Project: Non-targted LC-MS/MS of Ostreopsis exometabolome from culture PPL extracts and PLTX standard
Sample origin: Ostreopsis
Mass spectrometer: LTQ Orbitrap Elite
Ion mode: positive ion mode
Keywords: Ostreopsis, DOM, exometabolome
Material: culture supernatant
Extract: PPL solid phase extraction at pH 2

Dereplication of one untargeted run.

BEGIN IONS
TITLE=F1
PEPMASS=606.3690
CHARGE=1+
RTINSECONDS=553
161.0808 45 C7H13O4+
147.1018 43 C7H15O3+
133.0863 30
117.0544 999 C5H9O3+
104.1072 32
103.0751 306 C5H11O2+
89.0595 54 C4H9O2+
59.0495 243 C3H7O+
END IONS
C26H56NO14+; most likely C26H52O14 as [M+NH4]+. No structure assigned.
Candidates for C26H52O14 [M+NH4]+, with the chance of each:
- 0.39 COCCOCCOCCOCCOCCOCCOCCOCCOCCOCCOCCOCC(=O)OC
- 0.19 COCCOCCOCCOCCOCCOCCOCCOCCOCCOCCOCCOCCC(=O)O
- 0.42 other

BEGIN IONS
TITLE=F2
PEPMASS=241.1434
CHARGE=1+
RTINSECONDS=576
241.1413 31 precursor
223.1327 999 C13H19O3+ (loss of H2O)
195.1379 79 C12H19O2+ (loss of CH2O2)
181.1223 260 C11H17O2+ (loss of C2H4O2)
167.0702 284 C9H11O3+ (loss of C4H10O)
END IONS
C13H21O4+; most likely C13H20O4 as [M+H]+. No structure assigned.

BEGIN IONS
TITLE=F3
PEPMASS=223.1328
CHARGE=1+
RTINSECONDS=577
223.1323 999 precursor
205.1221 25
195.1378 234 C12H19O2+ (loss of CO)
181.1221 742 C11H17O2+ (loss of C2H2O)
177.1273 37 C12H17O+ (loss of CH2O2)
167.0701 649 C9H11O3+ (loss of C4H8)
163.1116 56 C11H15O+ (loss of C2H4O2)
163.0754 29
139.0753 54 C8H11O2+ (loss of C5H8O)
125.0596 38 C7H9O2+ (loss of C6H10O)
121.0646 28
END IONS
The ion is C13H19O3+. May be an in-source fragment of F2.

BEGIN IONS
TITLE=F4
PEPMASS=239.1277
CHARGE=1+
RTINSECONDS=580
239.1242 42
207.1013 999 C12H15O3+ (loss of CH4O)
179.1065 433 C11H15O2+ (loss of C2H4O2)
165.0909 373 C10H13O2+ (loss of C3H6O2)
151.1117 149 C10H15O+ (loss of C3H4O3)
137.0959 32
END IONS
C13H19O4+; most likely C13H18O4 as [M+H]+. No structure assigned.

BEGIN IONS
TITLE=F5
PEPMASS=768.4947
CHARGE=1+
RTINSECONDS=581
177.1111 64 C8H17O4+
151.0972 34
143.1069 54 C8H15O2+
133.0858 713 C6H13O3+
131.0702 77 C6H11O3+
107.0698 81 C4H11O3+
99.0803 114 C6H11O+
89.0594 999 C4H9O2+
87.0438 172 C4H7O2+
81.0697 68 C6H9+
END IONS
C34H74NO17+; most likely C34H70O17 as [M+NH4]+. No structure assigned. Likely class: Organooxygen compounds.
Candidates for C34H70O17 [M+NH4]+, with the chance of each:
- 0.07 CCC(CO)(COCCOCCOCCOCCOCCOCCOCCO)COCCOCCOCCOCCOCCOCCOCCO (in silico)
- 0.04 CCC(COCCOCCOCCOCCO)(COCCOCCOCCOCCOCCO)COCCOCCOCCOCCOCCO (in silico)
- 0.89 other

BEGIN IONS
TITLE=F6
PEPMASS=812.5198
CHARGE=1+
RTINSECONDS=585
177.1118 94 C8H17O4+
175.0965 32
143.1068 31
133.0857 753 C6H13O3+
131.0697 64 C6H11O3+
107.0697 59 C4H11O3+
99.0801 234 C6H11O+
89.0594 999 C4H9O2+
87.0437 232 C4H7O2+
81.0700 37
END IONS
C36H78NO18+; most likely C36H74O18 as [M+NH4]+. No structure assigned. Likely class: Organooxygen compounds.
Candidates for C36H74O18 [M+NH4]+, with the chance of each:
- 0.30 CCC(COCCOCCOCCOCCOCCO)(COCCOCCOCCOCCOCCO)COCCOCCOCCOCCOCCO
- 0.05 CCC(COCCOCCOCCOCCO)(COCCOCCOCCOCCO)COCCOCCOCCOCCOCCOCCOCCO (in silico)
- 0.04 CCC(CO)(COCCOCCOCCOCCOCCOCCOCCO)COCCOCCOCCOCCOCCOCCOCCOCCO (in silico)
- 0.61 other

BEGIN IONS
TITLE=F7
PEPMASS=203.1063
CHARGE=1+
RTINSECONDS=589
203.1037 496
185.0957 40 C13H13O+ (loss of H2O)
175.1114 78 C12H15O+ (loss of CO)
175.0751 45 C11H11O2+ (loss of C2H4)
161.0957 999 C11H13O+ (loss of C2H2O)
157.1010 52 C12H13+ (loss of CH2O2)
147.1166 43 C11H15+ (loss of C2O2)
147.0804 30
146.0723 97
143.0852 51 C11H11+ (loss of C2H4O2)
133.1008 83 C10H13+ (loss of C3H2O2)
119.0850 41 C9H11+ (loss of C4H4O2)
105.0696 31
END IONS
The ion is C13H15O2+.

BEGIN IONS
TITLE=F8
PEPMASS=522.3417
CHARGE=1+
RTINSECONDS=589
522.3422 519 precursor
505.3339 168
504.3307 440 C29H46NO6+ (loss of H2O)
487.3236 42
486.3203 117 C29H44NO5+ (loss of 2 H2O)
435.3287 112
434.3253 333 C26H44NO4+ (loss of C3H4O3)
417.3188 65
416.3151 188 C26H42NO3+
325.1241 32
250.1798 31
111.0993 68
110.0961 999 C7H12N+
END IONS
Tentative composition C29H48NO7+.

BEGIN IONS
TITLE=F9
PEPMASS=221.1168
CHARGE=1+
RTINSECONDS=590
221.1168 173 precursor
203.1063 362 C13H15O2+ (loss of H2O)
175.1113 42 C12H15O+ (loss of CH2O2)
165.0543 319 C9H9O3+ (loss of C4H8)
163.0751 155 C10H11O2+ (loss of C3H6O)
161.1313 31
161.0958 999 C11H13O+ (loss of C2H4O2)
161.0609 31
137.0959 161 C9H13O+ (loss of C4H4O2)
137.0592 31
133.1009 34
111.0438 86 C6H7O2+
85.0281 210 C4H5O2+
83.0488 156 C5H7O+
END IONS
The ion is C13H17O3+.

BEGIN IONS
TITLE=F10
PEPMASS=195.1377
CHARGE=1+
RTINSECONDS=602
195.1373 369 precursor
177.1272 162 C12H17O+ (loss of H2O)
177.0909 31
153.0908 31
149.1323 78 C11H17+ (loss of CH2O2)
149.0959 47 C10H13O+ (loss of C2H6O)
137.0959 999 C9H13O+ (loss of C3H6O)
135.1167 122 C10H15+ (loss of C2H4O2)
135.0804 109 C9H11O+ (loss of C3H8O)
121.1010 277 C9H13+ (loss of C3H6O2)
119.0854 35
111.0802 73 C7H11O+ (loss of C5H8O)
109.1009 52 C8H13+ (loss of C4H6O2)
107.0853 61 C8H11+ (loss of C4H8O2)
93.0696 40 C7H9+
85.0645 48 C5H9O+
END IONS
The ion is C12H19O2+.

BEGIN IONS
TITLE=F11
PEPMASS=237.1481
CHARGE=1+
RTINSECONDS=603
237.1479 999 precursor
219.1376 135 C14H19O2+ (loss of H2O)
201.1272 28 C14H17O+ (loss of 2 H2O)
191.1429 26 C13H19O+ (loss of CH2O2)
191.1067 14 C12H15O2+ (loss of C2H6O)
181.0857 241 C10H13O3+ (loss of C4H8)
179.1065 13 C11H15O2+ (loss of C3H6O)
177.1272 119 C12H17O+ (loss of C2H4O2)
177.0908 69 C11H13O2+ (loss of C3H8O)
177.0544 12
173.1323 34 C13H17+ (loss of CH2O2 + H2O)
163.1113 17 C11H15O+ (loss of C3H6O2)
163.0751 96 C10H11O2+ (loss of C4H10O)
161.0958 28 C11H13O+ (loss of C3H8O2)
159.1167 276 C12H15+ (loss of C2H6O3)
159.0803 14 C11H11O+ (loss of C3H10O2)
153.0909 27 C9H13O2+ (loss of C5H8O)
151.0750 27 C9H11O2+ (loss of C5H10O)
149.1323 16 C11H17+ (loss of C3H4O3)
149.0957 27 C10H13O+ (loss of C4H8O2)
149.0593 12 C9H9O2+ (loss of C5H12O)
139.0752 36 C8H11O2+ (loss of C6H10O)
137.0595 50 C8H9O2+
135.1166 20 C10H15+
135.0803 47 C9H11O+
133.1011 18 C10H13+
131.0853 28 C10H11+
123.0802 12 C8H11O+
121.1008 17 C9H13+
121.0645 44 C8H9O+
119.0851 19 C9H11+
111.0800 12 C7H11O+
109.0646 27 C7H9O+
107.0851 22 C8H11+
99.0438 22 C5H7O2+
93.0695 20 C7H9+
END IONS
C14H21O3+; most likely C14H20O3 as [M+H]+. No structure assigned.

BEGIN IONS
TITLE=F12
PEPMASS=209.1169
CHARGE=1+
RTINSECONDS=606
209.1167 942 precursor
185.1169 41
181.1220 261 C11H17O2+ (loss of CO)
167.1064 46 C10H15O2+ (loss of C2H2O)
154.0577 32
153.0544 999 C8H9O3+ (loss of C4H8)
125.0594 128 C7H9O2+ (loss of C5H8O)
111.0437 100 C6H7O2+ (loss of C6H10O)
57.0696 43 C4H9+
END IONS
The ion is C12H17O3+.

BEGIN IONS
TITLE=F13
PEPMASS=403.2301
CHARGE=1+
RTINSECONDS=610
403.2298 738 precursor
332.2119 126
331.2085 999 C15H32NaO6+ (loss of C3H4O2)
END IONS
C18H36NaO8+; most likely C18H36O8 as [M+Na]+. No structure assigned.
Candidates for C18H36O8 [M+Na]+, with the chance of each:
- 0.21 CC(O)COC(C)COC(C)COC(C)COC(C)COCCC(=O)O
- 0.15 CCC(C)COCCOCCOCCOCCOCCOCCC(=O)O
- 0.03 CC(O)COC(C)COC(C)COC(C)COC(C)COC(C)C(=O)O (in silico)
- 0.61 other

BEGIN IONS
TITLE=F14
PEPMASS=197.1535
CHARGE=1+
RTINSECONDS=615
197.1527 381 precursor
187.0538 56
185.0383 36
182.1091 46
179.1427 382 C12H19O+ (loss of H2O)
179.1063 121
169.1007 88
167.1427 229 C11H19O+ (loss of CH2O)
165.0908 35
161.0960 39
155.0851 37
151.1113 36
149.1323 42 C11H17+ (loss of CH4O2)
141.0905 76 C8H13O2+ (loss of C4H8)
141.0698 36
138.0659 47
137.0958 162 C9H13O+ (loss of C3H8O)
137.0593 41
135.1165 49 C10H15+ (loss of C2H6O2)
133.1010 39
125.0958 115 C8H13O+ (loss of C4H8O)
123.0801 344 C8H11O+ (loss of C4H10O)
121.1006 36
119.0850 54 C9H11+ (loss of C3H10O2)
113.0957 308 C7H13O+ (loss of C5H8O)
111.0801 999 C7H11O+ (loss of C5H10O)
109.1008 66 C8H13+ (loss of C4H8O2)
109.0645 34
107.0852 63 C8H11+ (loss of C4H10O2)
95.0852 98 C7H11+
93.0696 32
83.0487 84 C5H7O+
81.0694 58 C6H9+
73.0645 145 C4H9O+
57.0702 86 C4H9+
END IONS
The ion is C12H21O2+.

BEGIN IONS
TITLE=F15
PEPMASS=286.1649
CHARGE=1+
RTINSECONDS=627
244.1541 947 C12H22NO4+ (loss of C2H2O)
226.1436 726 C12H20NO3+ (loss of C2H4O2)
212.1280 254 C11H18NO3+ (loss of C3H6O2)
184.1330 805 C10H18NO2+
145.0494 124 C6H9O4+
144.0654 999 C6H10NO3+
117.0545 44 C5H9O3+
100.1118 446 C6H14N+
85.0281 60 C4H5O2+
END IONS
The ion is C14H24NO5+.

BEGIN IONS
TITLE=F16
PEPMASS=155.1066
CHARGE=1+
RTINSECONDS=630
155.1067 730 precursor
137.0962 331 C9H13O+ (loss of H2O)
113.0596 116 C6H9O2+ (loss of C3H6)
109.1011 999 C8H13+ (loss of CH2O2)
99.0803 35
95.0490 32
81.0697 38
67.0540 72 C5H7+ (loss of C4H8O2)
END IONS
C9H15O2+; most likely C9H14O2 as [M+H]+. No structure assigned.
Candidates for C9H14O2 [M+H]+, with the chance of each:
- 0.43 2-nonen-4-olide, CCCCCC1C=CC(=O)O1
- 0.05 2-butan-2-yl-2,3-dihydropyran-6-one, CCC(C)C1CC=CC(=O)O1
- 0.03 2-butyl-3-methyl-2H-furan-5-one, CCCCC1OC(=O)C=C1C
- 0.49 other

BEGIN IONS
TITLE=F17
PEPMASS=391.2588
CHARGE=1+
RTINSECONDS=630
375.2351 57
374.2319 328 C22H32NO4+ (loss of NH3)
238.1628 59
237.1594 619 C13H21N2O2+
221.1369 70
220.1328 773 C13H18NO2+
209.1363 89
208.1329 999 C12H18NO2+
196.1329 319 C11H18NO2+
194.1172 259 C11H16NO2+
188.1066 46 C12H14NO+
167.1066 32
162.0910 67 C10H12NO+
161.0959 64 C11H13O+
160.1119 162 C11H14N+
149.0232 44 C8H5O3+
146.0962 147 C10H12N+
135.0802 31
134.0963 58 C9H12N+
133.1010 125 C10H13+
131.0853 32
120.0806 62 C8H10N+
119.0852 57 C9H11+
107.0853 95 C8H11+
105.0697 46 C8H9+
93.0696 32
END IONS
The ion is C22H35N2O4+.

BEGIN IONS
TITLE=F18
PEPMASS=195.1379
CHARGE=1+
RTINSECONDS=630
195.1375 999 precursor
180.0932 27
177.1272 179 C12H17O+ (loss of H2O)
177.0907 39
167.1431 30 C11H19O+ (loss of CO)
167.1060 23
167.0856 32
165.1271 49 C11H17O+ (loss of CH2O)
164.1194 113 C11H16O+•
163.0752 34
159.1166 42 C12H15+ (loss of 2 H2O)
153.0910 50 C9H13O2+ (loss of C3H6)
149.1323 57 C11H17+ (loss of CH2O2)
149.0959 64 C10H13O+ (loss of C2H6O)
143.0700 28
139.0752 735 C8H11O2+ (loss of C4H8)
137.0960 110 C9H13O+ (loss of C3H6O)
135.1167 57 C10H15+ (loss of C2H4O2)
135.0803 159 C9H11O+ (loss of C3H8O)
125.0595 309 C7H9O2+ (loss of C5H10)
123.0803 38 C8H11O+ (loss of C4H8O)
121.1010 71 C9H13+ (loss of C3H6O2)
121.0645 32 C8H9O+ (loss of C4H10O)
111.0802 58 C7H11O+ (loss of C5H8O)
109.1011 23
109.0646 30 C7H9O+ (loss of C5H10O)
107.0853 70 C8H11+ (loss of C4H8O2)
97.0645 54 C6H9O+ (loss of C6H10O)
97.0282 49 C5H5O2+ (loss of C7H14)
93.0696 45 C7H9+
83.0488 24
57.0709 72
57.0680 47
END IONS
The ion is C12H19O2+.
